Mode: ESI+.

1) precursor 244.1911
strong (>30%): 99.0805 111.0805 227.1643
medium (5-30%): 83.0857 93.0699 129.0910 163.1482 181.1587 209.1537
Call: The ion is C13H26NO3+. Retention 547 s.
Peak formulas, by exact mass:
- 83.0857 C6H11+
- 93.0699 C7H9+
- 99.0805 C6H11O+
- 111.0805 C7H11O+
- 129.0910 C7H13O2+
- 163.1482 C12H19+
- 181.1587 C12H21O+
- 209.1537 C13H21O2+
- 227.1643 C13H23O3+

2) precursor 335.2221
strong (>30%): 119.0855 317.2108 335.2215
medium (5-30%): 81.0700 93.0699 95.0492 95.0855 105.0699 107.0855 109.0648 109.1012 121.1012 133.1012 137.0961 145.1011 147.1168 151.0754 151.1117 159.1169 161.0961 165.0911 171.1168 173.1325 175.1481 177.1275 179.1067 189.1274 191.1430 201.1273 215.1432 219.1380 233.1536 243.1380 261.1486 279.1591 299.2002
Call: The ion is C20H31O4+. Retention 547 s.
Peak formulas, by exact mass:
- 81.0700 C6H9+
- 93.0699 C7H9+
- 95.0492 C6H7O+
- 95.0855 C7H11+
- 105.0699 C8H9+
- 107.0855 C8H11+
- 109.0648 C7H9O+
- 109.1012 C8H13+
- 119.0855 C9H11+
- 133.1012 C10H13+
- 137.0961 C9H13O+
- 145.1011 C11H13+
- 147.1168 C11H15+
- 151.0754 C9H11O2+
- 151.1117 C10H15O+
- 159.1169 C12H15+
- 161.0961 C11H13O+
- 165.0911 C10H13O2+
- 171.1168 C13H15+
- 173.1325 C13H17+
- 175.1481 C13H19+
- 177.1275 C12H17O+
- 179.1067 C11H15O2+
- 189.1274 C13H17O+
- 191.1430 C13H19O+
- 201.1273 C14H17O+
- 215.1432 C15H19O+
- 219.1380 C14H19O2+
- 233.1536 C15H21O2+
- 261.1486 C16H21O3+
- 279.1591 C16H23O4+
- 299.2002 C20H27O2+
- 317.2108 C20H29O3+
- 335.2215 C20H31O4+ precursor

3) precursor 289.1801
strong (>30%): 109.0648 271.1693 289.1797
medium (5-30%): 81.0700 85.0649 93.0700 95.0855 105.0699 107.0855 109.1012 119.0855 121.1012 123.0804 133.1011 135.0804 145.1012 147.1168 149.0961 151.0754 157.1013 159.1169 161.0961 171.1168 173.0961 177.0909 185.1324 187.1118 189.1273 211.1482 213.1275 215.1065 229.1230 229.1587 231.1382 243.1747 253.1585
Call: The ion is C18H25O3+. Retention 548 s.
Peak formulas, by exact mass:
- 81.0700 C6H9+
- 85.0649 C5H9O+
- 93.0700 C7H9+
- 95.0855 C7H11+
- 105.0699 C8H9+
- 107.0855 C8H11+
- 109.0648 C7H9O+
- 109.1012 C8H13+
- 119.0855 C9H11+
- 123.0804 C8H11O+
- 133.1011 C10H13+
- 135.0804 C9H11O+
- 145.1012 C11H13+
- 147.1168 C11H15+
- 149.0961 C10H13O+
- 151.0754 C9H11O2+
- 157.1013 C12H13+
- 159.1169 C12H15+
- 161.0961 C11H13O+
- 171.1168 C13H15+
- 173.0961 C12H13O+
- 177.0909 C11H13O2+
- 185.1324 C14H17+
- 187.1118 C13H15O+
- 189.1273 C13H17O+
- 211.1482 C16H19+
- 213.1275 C15H17O+
- 215.1065 C14H15O2+
- 229.1230 C15H17O2+
- 229.1587 C16H21O+
- 231.1382 C15H19O2+
- 243.1747 C17H23O+
- 253.1585 C18H21O+
- 271.1693 C18H23O2+
- 289.1797 C18H25O3+ precursor

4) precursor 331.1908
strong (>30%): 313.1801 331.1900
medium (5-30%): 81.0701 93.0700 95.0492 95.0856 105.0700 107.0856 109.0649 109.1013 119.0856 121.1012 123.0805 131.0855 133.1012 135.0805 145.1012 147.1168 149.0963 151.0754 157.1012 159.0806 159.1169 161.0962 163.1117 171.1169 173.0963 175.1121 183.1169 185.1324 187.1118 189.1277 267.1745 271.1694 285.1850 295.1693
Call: The ion is C20H27O4+. Retention 551 s.
Peak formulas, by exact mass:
- 81.0701 C6H9+
- 93.0700 C7H9+
- 95.0492 C6H7O+
- 95.0856 C7H11+
- 105.0700 C8H9+
- 107.0856 C8H11+
- 109.0649 C7H9O+
- 109.1013 C8H13+
- 119.0856 C9H11+
- 123.0805 C8H11O+
- 131.0855 C10H11+
- 133.1012 C10H13+
- 135.0805 C9H11O+
- 145.1012 C11H13+
- 147.1168 C11H15+
- 149.0963 C10H13O+
- 151.0754 C9H11O2+
- 157.1012 C12H13+
- 159.0806 C11H11O+
- 159.1169 C12H15+
- 161.0962 C11H13O+
- 163.1117 C11H15O+
- 171.1169 C13H15+
- 173.0963 C12H13O+
- 175.1121 C12H15O+
- 183.1169 C14H15+
- 185.1324 C14H17+
- 187.1118 C13H15O+
- 189.1277 C13H17O+
- 267.1745 C19H23O+
- 271.1694 C18H23O2+
- 285.1850 C19H25O2+
- 295.1693 C20H23O2+
- 313.1801 C20H25O3+
- 331.1900 C20H27O4+ precursor

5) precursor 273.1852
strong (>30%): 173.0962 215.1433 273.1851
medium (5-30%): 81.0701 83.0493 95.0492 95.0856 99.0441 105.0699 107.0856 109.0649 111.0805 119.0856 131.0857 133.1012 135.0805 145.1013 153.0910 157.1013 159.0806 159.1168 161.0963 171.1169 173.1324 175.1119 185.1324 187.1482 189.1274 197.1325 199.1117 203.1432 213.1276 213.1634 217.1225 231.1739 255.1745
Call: The ion is C18H25O2+. Retention 551 s.
Peak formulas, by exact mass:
- 81.0701 C6H9+
- 83.0493 C5H7O+
- 95.0492 C6H7O+
- 95.0856 C7H11+
- 99.0441 C5H7O2+
- 105.0699 C8H9+
- 107.0856 C8H11+
- 109.0649 C7H9O+
- 111.0805 C7H11O+
- 119.0856 C9H11+
- 131.0857 C10H11+
- 133.1012 C10H13+
- 135.0805 C9H11O+
- 145.1013 C11H13+
- 153.0910 C9H13O2+
- 157.1013 C12H13+
- 159.0806 C11H11O+
- 159.1168 C12H15+
- 161.0963 C11H13O+
- 171.1169 C13H15+
- 173.0962 C12H13O+
- 173.1324 C13H17+
- 175.1119 C12H15O+
- 185.1324 C14H17+
- 187.1482 C14H19+
- 189.1274 C13H17O+
- 197.1325 C15H17+
- 199.1117 C14H15O+
- 203.1432 C14H19O+
- 213.1276 C15H17O+
- 213.1634 C16H21+
- 215.1433 C15H19O+
- 217.1225 C14H17O2+
- 231.1739 C16H23O+
- 255.1745 C18H23O+
- 273.1851 C18H25O2+ precursor

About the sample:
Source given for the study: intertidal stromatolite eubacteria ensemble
MS platform: Q Exactive
Material: pool water (dissolved organic matter)
Method: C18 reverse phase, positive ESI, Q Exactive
Site: S10
Setting: stromatolite barrage pool
Project: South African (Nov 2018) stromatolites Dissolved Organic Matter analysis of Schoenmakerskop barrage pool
